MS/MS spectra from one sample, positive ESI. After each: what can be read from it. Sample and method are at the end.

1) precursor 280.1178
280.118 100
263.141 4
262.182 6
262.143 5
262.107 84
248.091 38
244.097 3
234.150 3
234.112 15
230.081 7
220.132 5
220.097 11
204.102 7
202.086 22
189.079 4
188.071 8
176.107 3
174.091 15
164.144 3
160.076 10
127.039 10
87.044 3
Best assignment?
The ion is C14H18NO5+. Retention time: 155 s.
Peak formulas, by exact mass: m/z 280.118 C14H18NO5+ precursor; m/z 262.107 C14H16NO4+; m/z 248.091 C13H14NO4+; m/z 234.112 C13H16NO3+; m/z 230.081 C13H12NO3+; m/z 220.097 C12H14NO3+; m/z 204.102 C12H14NO2+; m/z 202.086 C12H12NO2+; m/z 188.071 C11H10NO2+; m/z 174.091 C11H12NO+; m/z 160.076 C10H10NO+; m/z 127.039 C6H7O3+

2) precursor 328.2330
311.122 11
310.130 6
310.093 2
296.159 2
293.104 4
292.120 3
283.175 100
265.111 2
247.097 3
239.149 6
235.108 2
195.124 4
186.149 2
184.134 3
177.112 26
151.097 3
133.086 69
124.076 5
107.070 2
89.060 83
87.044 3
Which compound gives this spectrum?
Ion C14H34NO7+, likely [M+NH4]+ of C14H30O7; structure open. Retention time: 173 s.
Peak formulas, by exact mass: m/z 283.175 C12H27O7+; m/z 239.149 C10H23O6+; m/z 195.124 C8H19O5+; m/z 177.112 C8H17O4+; m/z 133.086 C6H13O3+; m/z 89.060 C4H9O2+

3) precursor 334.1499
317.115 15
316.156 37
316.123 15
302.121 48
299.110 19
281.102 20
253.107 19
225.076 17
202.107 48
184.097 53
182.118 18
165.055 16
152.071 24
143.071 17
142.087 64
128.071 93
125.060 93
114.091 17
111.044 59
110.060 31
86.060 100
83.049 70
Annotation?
The ion is C14H24NO8+. Retention time: 163 s.
Peak formulas, by exact mass: m/z 281.102 C14H17O6+; m/z 253.107 C13H17O5+; m/z 225.076 C11H13O5+; m/z 202.107 C9H16NO4+; m/z 184.097 C9H14NO3+; m/z 182.118 C10H16NO2+; m/z 165.055 C9H9O3+; m/z 152.071 C8H10NO2+; m/z 143.071 C7H11O3+; m/z 125.060 C7H9O2+; m/z 111.044 C6H7O2+; m/z 83.049 C5H7O+

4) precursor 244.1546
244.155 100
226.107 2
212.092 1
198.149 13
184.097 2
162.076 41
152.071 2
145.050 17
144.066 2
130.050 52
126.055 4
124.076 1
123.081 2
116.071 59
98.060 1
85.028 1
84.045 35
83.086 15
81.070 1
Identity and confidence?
The ion is C12H22NO4+. Retention time: 170 s.
Peak formulas, by exact mass: m/z 244.155 C12H22NO4+ precursor; m/z 198.149 C11H20NO2+; m/z 162.076 C6H12NO4+; m/z 145.050 C6H9O4+; m/z 130.050 C5H8NO3+; m/z 126.055 C6H8NO2+; m/z 116.071 C5H10NO2+; m/z 84.045 C4H6NO+; m/z 83.086 C6H11+

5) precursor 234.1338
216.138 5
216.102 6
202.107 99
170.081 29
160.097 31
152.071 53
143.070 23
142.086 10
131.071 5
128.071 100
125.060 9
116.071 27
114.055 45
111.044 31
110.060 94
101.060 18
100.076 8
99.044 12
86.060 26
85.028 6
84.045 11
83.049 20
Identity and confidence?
The ion is C10H20NO5+. Retention time: 155 s.
Peak formulas, by exact mass: m/z 202.107 C9H16NO4+; m/z 170.081 C8H12NO3+; m/z 160.097 C7H14NO3+; m/z 152.071 C8H10NO2+; m/z 143.070 C7H11O3+; m/z 142.086 C7H12NO2+; m/z 131.071 C6H11O3+; m/z 128.071 C6H10NO2+; m/z 125.060 C7H9O2+; m/z 116.071 C5H10NO2+; m/z 114.055 C5H8NO2+; m/z 111.044 C6H7O2+; m/z 110.060 C6H8NO+; m/z 101.060 C5H9O2+; m/z 100.076 C5H10NO+; m/z 99.044 C5H7O2+; m/z 86.060 C4H8NO+; m/z 85.028 C4H5O2+; m/z 84.045 C4H6NO+; m/z 83.049 C5H7O+

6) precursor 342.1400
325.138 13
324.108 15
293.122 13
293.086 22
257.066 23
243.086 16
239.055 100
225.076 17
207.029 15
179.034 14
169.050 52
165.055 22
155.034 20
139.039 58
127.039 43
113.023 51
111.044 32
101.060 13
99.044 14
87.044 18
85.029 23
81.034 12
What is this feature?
Ion C12H24NO10+, likely [M+NH4]+ of C12H20O10; structure open. Retention time: 146 s.
Peak formulas, by exact mass: m/z 293.086 C11H17O9+; m/z 257.066 C11H13O7+; m/z 243.086 C11H15O6+; m/z 239.055 C11H11O6+; m/z 225.076 C11H13O5+; m/z 179.034 C9H7O4+; m/z 169.050 C8H9O4+; m/z 165.055 C9H9O3+; m/z 155.034 C7H7O4+; m/z 139.039 C7H7O3+; m/z 127.039 C6H7O3+; m/z 113.023 C5H5O3+; m/z 111.044 C6H7O2+; m/z 101.060 C5H9O2+; m/z 99.044 C5H7O2+; m/z 87.044 C4H7O2+; m/z 85.029 C4H5O2+; m/z 81.034 C5H5O+

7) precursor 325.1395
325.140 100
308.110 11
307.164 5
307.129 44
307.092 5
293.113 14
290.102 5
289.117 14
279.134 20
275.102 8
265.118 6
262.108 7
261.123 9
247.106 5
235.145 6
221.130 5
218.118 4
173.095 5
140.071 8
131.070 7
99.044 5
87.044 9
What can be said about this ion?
The ion is C15H21N2O6+. Retention time: 152 s.
Peak formulas, by exact mass: m/z 325.140 C15H21N2O6+ precursor; m/z 307.129 C15H19N2O5+; m/z 293.113 C14H17N2O5+; m/z 290.102 C15H16NO5+; m/z 289.117 C15H17N2O4+; m/z 279.134 C14H19N2O4+; m/z 275.102 C14H15N2O4+; m/z 265.118 C13H17N2O4+; m/z 262.108 C14H16NO4+; m/z 235.145 C13H19N2O2+; m/z 221.130 C12H17N2O2+; m/z 218.118 C13H16NO2+; m/z 173.095 C12H13O+; m/z 140.071 C7H10NO2+; m/z 131.070 C6H11O3+; m/z 99.044 C5H7O2+; m/z 87.044 C4H7O2+

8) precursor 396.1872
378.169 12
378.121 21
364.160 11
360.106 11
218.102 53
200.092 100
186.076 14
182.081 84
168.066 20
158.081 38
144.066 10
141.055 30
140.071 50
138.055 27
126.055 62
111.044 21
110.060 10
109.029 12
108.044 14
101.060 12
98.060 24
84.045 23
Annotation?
Ion C16H30NO10+, likely [M+H]+ of C16H29NO10; structure open. Retention time: 156 s.
Peak formulas, by exact mass: m/z 364.160 C15H26NO9+; m/z 218.102 C9H16NO5+; m/z 200.092 C9H14NO4+; m/z 186.076 C8H12NO4+; m/z 182.081 C9H12NO3+; m/z 168.066 C8H10NO3+; m/z 158.081 C7H12NO3+; m/z 144.066 C6H10NO3+; m/z 141.055 C7H9O3+; m/z 140.071 C7H10NO2+; m/z 138.055 C7H8NO2+; m/z 126.055 C6H8NO2+; m/z 111.044 C6H7O2+; m/z 110.060 C6H8NO+; m/z 109.029 C6H5O2+; m/z 108.044 C6H6NO+; m/z 101.060 C5H9O2+; m/z 98.060 C5H8NO+; m/z 84.045 C4H6NO+

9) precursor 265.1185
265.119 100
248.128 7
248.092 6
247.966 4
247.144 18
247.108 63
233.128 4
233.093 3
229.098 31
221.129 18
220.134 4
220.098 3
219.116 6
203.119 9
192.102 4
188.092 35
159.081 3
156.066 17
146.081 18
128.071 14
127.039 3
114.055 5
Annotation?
The ion is C13H17N2O4+. Retention time: 167 s.
Peak formulas, by exact mass: m/z 265.119 C13H17N2O4+ precursor; m/z 248.092 C13H14NO4+; m/z 247.108 C13H15N2O3+; m/z 233.093 C12H13N2O3+; m/z 229.098 C13H13N2O2+; m/z 221.129 C12H17N2O2+; m/z 203.119 C12H15N2O+; m/z 192.102 C11H14NO2+; m/z 188.092 C8H14NO4+; m/z 159.081 C11H11O+; m/z 156.066 C7H10NO3+; m/z 146.081 C6H12NO3+; m/z 128.071 C6H10NO2+; m/z 127.039 C6H7O3+; m/z 114.055 C5H8NO2+

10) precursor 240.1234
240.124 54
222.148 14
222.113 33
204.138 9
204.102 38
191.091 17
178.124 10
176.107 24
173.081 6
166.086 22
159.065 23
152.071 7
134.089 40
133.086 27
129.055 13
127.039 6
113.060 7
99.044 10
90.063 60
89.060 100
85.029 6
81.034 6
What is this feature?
Ion C12H18NO4+, likely [M+H]+ of C12H17NO4; structure open. Retention time: 145 s.
Peak formulas, by exact mass: m/z 240.124 C12H18NO4+ precursor; m/z 222.113 C12H16NO3+; m/z 204.102 C12H14NO2+; m/z 176.107 C11H14NO+; m/z 173.081 C8H13O4+; m/z 166.086 C9H12NO2+; m/z 159.065 C7H11O4+; m/z 152.071 C8H10NO2+; m/z 133.086 C6H13O3+; m/z 129.055 C6H9O3+; m/z 127.039 C6H7O3+; m/z 113.060 C6H9O2+; m/z 99.044 C5H7O2+; m/z 89.060 C4H9O2+; m/z 85.029 C4H5O2+; m/z 81.034 C5H5O+

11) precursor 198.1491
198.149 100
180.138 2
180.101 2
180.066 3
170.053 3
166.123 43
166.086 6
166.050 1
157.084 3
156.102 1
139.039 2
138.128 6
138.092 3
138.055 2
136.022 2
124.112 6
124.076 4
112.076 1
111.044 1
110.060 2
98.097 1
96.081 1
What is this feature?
The ion is C11H20NO2+. Retention time: 151 s.
Peak formulas, by exact mass: m/z 198.149 C11H20NO2+ precursor; m/z 180.138 C11H18NO+; m/z 166.123 C10H16NO+; m/z 138.128 C9H16N+; m/z 138.092 C8H12NO+; m/z 124.112 C8H14N+; m/z 124.076 C7H10NO+; m/z 110.060 C6H8NO+

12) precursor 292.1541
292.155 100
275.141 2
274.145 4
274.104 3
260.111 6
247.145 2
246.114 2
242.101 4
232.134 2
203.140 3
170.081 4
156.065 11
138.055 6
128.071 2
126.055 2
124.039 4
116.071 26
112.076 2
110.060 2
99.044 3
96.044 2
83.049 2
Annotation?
The ion is C16H22NO4+. Retention time: 148 s.
Peak formulas, by exact mass: m/z 292.155 C16H22NO4+ precursor; m/z 232.134 C14H18NO2+; m/z 170.081 C8H12NO3+; m/z 156.065 C7H10NO3+; m/z 138.055 C7H8NO2+; m/z 128.071 C6H10NO2+; m/z 126.055 C6H8NO2+; m/z 124.039 C6H6NO2+; m/z 116.071 C5H10NO2+; m/z 112.076 C6H10NO+; m/z 110.060 C6H8NO+; m/z 99.044 C5H7O2+; m/z 96.044 C5H6NO+; m/z 83.049 C5H7O+

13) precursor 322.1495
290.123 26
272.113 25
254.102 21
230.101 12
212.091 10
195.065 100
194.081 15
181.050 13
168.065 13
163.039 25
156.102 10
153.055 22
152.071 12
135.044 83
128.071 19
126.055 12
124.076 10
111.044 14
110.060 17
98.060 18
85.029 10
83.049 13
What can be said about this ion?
Ion C13H24NO8+, likely [M+H]+ of C13H23NO8; structure open. Retention time: 149 s.
Peak formulas, by exact mass: m/z 290.123 C12H20NO7+; m/z 272.113 C12H18NO6+; m/z 254.102 C12H16NO5+; m/z 195.065 C10H11O4+; m/z 194.081 C10H12NO3+; m/z 168.065 C8H10NO3+; m/z 163.039 C9H7O3+; m/z 156.102 C8H14NO2+; m/z 153.055 C8H9O3+; m/z 152.071 C8H10NO2+; m/z 135.044 C8H7O2+; m/z 128.071 C6H10NO2+; m/z 126.055 C6H8NO2+; m/z 124.076 C7H10NO+; m/z 111.044 C6H7O2+; m/z 110.060 C6H8NO+; m/z 98.060 C5H8NO+; m/z 85.029 C4H5O2+; m/z 83.049 C5H7O+

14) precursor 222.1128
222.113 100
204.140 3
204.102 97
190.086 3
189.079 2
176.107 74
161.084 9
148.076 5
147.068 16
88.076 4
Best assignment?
Ion C12H16NO3+, likely [M+H]+ of C12H15NO3; structure open. Retention time: 150 s.
Peak formulas, by exact mass: m/z 222.113 C12H16NO3+ precursor; m/z 204.102 C12H14NO2+; m/z 176.107 C11H14NO+; m/z 148.076 C9H10NO+; m/z 147.068 C9H9NO+•; m/z 88.076 C4H10NO+

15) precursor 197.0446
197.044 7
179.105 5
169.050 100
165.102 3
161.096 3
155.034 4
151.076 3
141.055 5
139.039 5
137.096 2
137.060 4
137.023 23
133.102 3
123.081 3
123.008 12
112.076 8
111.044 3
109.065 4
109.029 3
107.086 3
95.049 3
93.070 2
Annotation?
The ion is C9H9O5+. Retention time: 158 s.
Peak formulas, by exact mass: m/z 197.044 C9H9O5+ precursor; m/z 169.050 C8H9O4+; m/z 141.055 C7H9O3+; m/z 139.039 C7H7O3+; m/z 137.023 C7H5O3+; m/z 109.065 C7H9O+

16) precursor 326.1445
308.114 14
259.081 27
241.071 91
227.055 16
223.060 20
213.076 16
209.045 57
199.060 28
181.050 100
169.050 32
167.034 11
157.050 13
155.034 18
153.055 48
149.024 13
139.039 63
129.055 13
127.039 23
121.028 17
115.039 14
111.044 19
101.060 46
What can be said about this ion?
Ion C12H24NO9+, likely [M+NH4]+ of C12H20O9; structure open. Retention time: 151 s.
Peak formulas, by exact mass: m/z 259.081 C11H15O7+; m/z 241.071 C11H13O6+; m/z 227.055 C10H11O6+; m/z 223.060 C11H11O5+; m/z 213.076 C10H13O5+; m/z 209.045 C10H9O5+; m/z 199.060 C9H11O5+; m/z 181.050 C9H9O4+; m/z 169.050 C8H9O4+; m/z 167.034 C8H7O4+; m/z 157.050 C7H9O4+; m/z 155.034 C7H7O4+; m/z 153.055 C8H9O3+; m/z 149.024 C8H5O3+; m/z 139.039 C7H7O3+; m/z 129.055 C6H9O3+; m/z 127.039 C6H7O3+; m/z 121.028 C7H5O2+; m/z 115.039 C5H7O3+; m/z 111.044 C6H7O2+; m/z 101.060 C5H9O2+

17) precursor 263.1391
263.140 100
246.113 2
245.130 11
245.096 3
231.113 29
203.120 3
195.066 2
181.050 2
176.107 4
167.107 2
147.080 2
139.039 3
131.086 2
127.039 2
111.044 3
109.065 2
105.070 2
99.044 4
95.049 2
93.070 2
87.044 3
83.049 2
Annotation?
The ion is C14H19N2O3+. Retention time: 162 s.
Peak formulas, by exact mass: m/z 263.140 C14H19N2O3+ precursor; m/z 246.113 C14H16NO3+; m/z 231.113 C13H15N2O2+; m/z 176.107 C11H14NO+; m/z 167.107 C10H15O2+; m/z 147.080 C10H11O+; m/z 139.039 C7H7O3+; m/z 131.086 C10H11+; m/z 127.039 C6H7O3+; m/z 111.044 C6H7O2+; m/z 109.065 C7H9O+; m/z 105.070 C8H9+; m/z 99.044 C5H7O2+; m/z 95.049 C6H7O+; m/z 93.070 C7H9+; m/z 87.044 C4H7O2+; m/z 83.049 C5H7O+

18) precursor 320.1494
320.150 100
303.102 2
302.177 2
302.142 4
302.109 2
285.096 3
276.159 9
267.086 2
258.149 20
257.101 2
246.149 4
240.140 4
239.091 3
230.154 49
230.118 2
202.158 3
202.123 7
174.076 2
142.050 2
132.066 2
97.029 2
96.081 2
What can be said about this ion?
Ion C17H22NO5+, likely [M+H]+ of C17H21NO5; structure open. Retention time: 172 s.
Peak formulas, by exact mass: m/z 320.150 C17H22NO5+ precursor; m/z 276.159 C16H22NO3+; m/z 258.149 C16H20NO2+; m/z 246.149 C15H20NO2+; m/z 239.091 C12H15O5+; m/z 230.154 C15H20NO+; m/z 230.118 C14H16NO2+; m/z 202.158 C14H20N+; m/z 202.123 C13H16NO+; m/z 174.076 C7H12NO4+

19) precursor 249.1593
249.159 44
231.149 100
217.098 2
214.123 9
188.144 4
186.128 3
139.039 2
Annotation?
Ion C14H21N2O2+, likely [M+H]+ of C14H20N2O2; structure open. Retention time: 148 s.
Peak formulas, by exact mass: m/z 249.159 C14H21N2O2+ precursor; m/z 231.149 C14H19N2O+; m/z 214.123 C14H16NO+

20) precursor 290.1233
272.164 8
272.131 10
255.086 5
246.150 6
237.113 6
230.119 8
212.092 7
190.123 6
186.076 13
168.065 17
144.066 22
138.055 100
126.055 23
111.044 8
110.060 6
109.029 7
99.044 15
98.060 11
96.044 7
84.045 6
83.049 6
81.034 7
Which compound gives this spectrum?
The ion is C12H20NO7+. Retention time: 160 s.
Chance of each structure for C12H19NO7 [M+H]+: C=C(C)C(=O)OC1OC(CO)C(O)C(O)C1NC(C)=O (13%); CC(=O)N(C(=O)C1CC1)C1C(O)OC(CO)C(O)C1O (in silico) (4%); C=C(C)C(=O)OCC1OC(O)C(NC(C)=O)C(O)C1O (3%); not listed (80%)
Peak formulas, by exact mass: m/z 255.086 C12H15O6+; m/z 212.092 C10H14NO4+; m/z 186.076 C8H12NO4+; m/z 168.065 C8H10NO3+; m/z 144.066 C6H10NO3+; m/z 138.055 C7H8NO2+; m/z 126.055 C6H8NO2+; m/z 111.044 C6H7O2+; m/z 110.060 C6H8NO+; m/z 109.029 C6H5O2+; m/z 99.044 C5H7O2+; m/z 98.060 C5H8NO+; m/z 96.044 C5H6NO+; m/z 84.045 C4H6NO+; m/z 83.049 C5H7O+; m/z 81.034 C5H5O+

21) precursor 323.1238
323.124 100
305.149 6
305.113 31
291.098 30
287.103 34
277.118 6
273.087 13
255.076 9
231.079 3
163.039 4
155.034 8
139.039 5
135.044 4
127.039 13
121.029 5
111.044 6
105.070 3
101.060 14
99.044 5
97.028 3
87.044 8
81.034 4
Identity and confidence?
The ion is C15H19N2O6+. Retention time: 166 s.
Peak formulas, by exact mass: m/z 323.124 C15H19N2O6+ precursor; m/z 305.113 C15H17N2O5+; m/z 291.098 C14H15N2O5+; m/z 287.103 C15H15N2O4+; m/z 277.118 C14H17N2O4+; m/z 273.087 C14H13N2O4+; m/z 255.076 C14H11N2O3+; m/z 163.039 C9H7O3+; m/z 155.034 C7H7O4+; m/z 139.039 C7H7O3+; m/z 135.044 C8H7O2+; m/z 127.039 C6H7O3+; m/z 121.029 C7H5O2+; m/z 111.044 C6H7O2+; m/z 105.070 C8H9+; m/z 101.060 C5H9O2+; m/z 99.044 C5H7O2+; m/z 97.028 C5H5O2+; m/z 87.044 C4H7O2+; m/z 81.034 C5H5O+

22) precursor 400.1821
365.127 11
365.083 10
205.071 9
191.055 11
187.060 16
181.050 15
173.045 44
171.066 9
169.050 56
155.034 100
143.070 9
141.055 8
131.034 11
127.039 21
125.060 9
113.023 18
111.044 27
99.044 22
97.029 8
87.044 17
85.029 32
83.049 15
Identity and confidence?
Ion C15H30NO11+, likely [M+NH4]+ of C15H26O11; structure open. Class: Organooxygen compounds. Retention time: 149 s.
Peak formulas, by exact mass: m/z 205.071 C8H13O6+; m/z 191.055 C7H11O6+; m/z 187.060 C8H11O5+; m/z 181.050 C9H9O4+; m/z 173.045 C7H9O5+; m/z 171.066 C8H11O4+; m/z 169.050 C8H9O4+; m/z 155.034 C7H7O4+; m/z 143.070 C7H11O3+; m/z 141.055 C7H9O3+; m/z 131.034 C5H7O4+; m/z 127.039 C6H7O3+; m/z 125.060 C7H9O2+; m/z 113.023 C5H5O3+; m/z 111.044 C6H7O2+; m/z 99.044 C5H7O2+; m/z 97.029 C5H5O2+; m/z 87.044 C4H7O2+; m/z 85.029 C4H5O2+; m/z 83.049 C5H7O+

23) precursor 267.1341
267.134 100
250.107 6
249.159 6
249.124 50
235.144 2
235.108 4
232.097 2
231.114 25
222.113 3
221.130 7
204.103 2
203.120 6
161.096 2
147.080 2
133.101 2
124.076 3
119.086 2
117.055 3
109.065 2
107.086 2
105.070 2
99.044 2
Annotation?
Ion C13H19N2O4+, likely [M+H]+ of C13H18N2O4; structure open. Retention time: 164 s.
Peak formulas, by exact mass: m/z 267.134 C13H19N2O4+ precursor; m/z 250.107 C13H16NO4+; m/z 249.124 C13H17N2O3+; m/z 235.108 C12H15N2O3+; m/z 231.114 C13H15N2O2+; m/z 222.113 C12H16NO3+; m/z 204.103 C12H14NO2+; m/z 161.096 C11H13O+; m/z 124.076 C7H10NO+; m/z 117.055 C5H9O3+; m/z 107.086 C8H11+; m/z 99.044 C5H7O2+

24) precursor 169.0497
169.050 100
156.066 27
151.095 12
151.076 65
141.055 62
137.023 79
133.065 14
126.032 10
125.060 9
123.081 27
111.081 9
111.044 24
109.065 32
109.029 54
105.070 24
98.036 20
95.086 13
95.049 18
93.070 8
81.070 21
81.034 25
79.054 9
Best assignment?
The ion is C8H9O4+. Retention time: 159 s.
Peak formulas, by exact mass: m/z 169.050 C8H9O4+ precursor; m/z 141.055 C7H9O3+; m/z 137.023 C7H5O3+; m/z 126.032 C6H6O3+•; m/z 125.060 C7H9O2+; m/z 111.044 C6H7O2+; m/z 109.029 C6H5O2+; m/z 95.049 C6H7O+; m/z 81.070 C6H9+; m/z 81.034 C5H5O+; m/z 79.054 C6H7+

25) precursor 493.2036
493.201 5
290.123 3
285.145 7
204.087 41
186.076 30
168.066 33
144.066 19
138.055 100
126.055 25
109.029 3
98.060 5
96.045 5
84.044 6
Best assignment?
Ion C20H33N2O12+, likely [M+H]+ of C20H32N2O12; structure open. Retention time: 152 s.
Peak formulas, by exact mass: m/z 493.201 C20H33N2O12+ precursor; m/z 285.145 C13H21N2O5+; m/z 204.087 C8H14NO5+; m/z 186.076 C8H12NO4+; m/z 168.066 C8H10NO3+; m/z 144.066 C6H10NO3+; m/z 138.055 C7H8NO2+; m/z 126.055 C6H8NO2+; m/z 98.060 C5H8NO+; m/z 96.045 C5H6NO+; m/z 84.044 C4H6NO+

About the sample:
Organism listed for the study: Coral reef
Study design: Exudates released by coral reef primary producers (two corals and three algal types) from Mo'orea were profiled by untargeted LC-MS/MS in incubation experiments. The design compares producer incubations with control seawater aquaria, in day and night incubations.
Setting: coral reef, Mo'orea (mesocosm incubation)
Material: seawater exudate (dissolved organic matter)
Project: IIN - Coral Reef Metabolites Moorea
Accession: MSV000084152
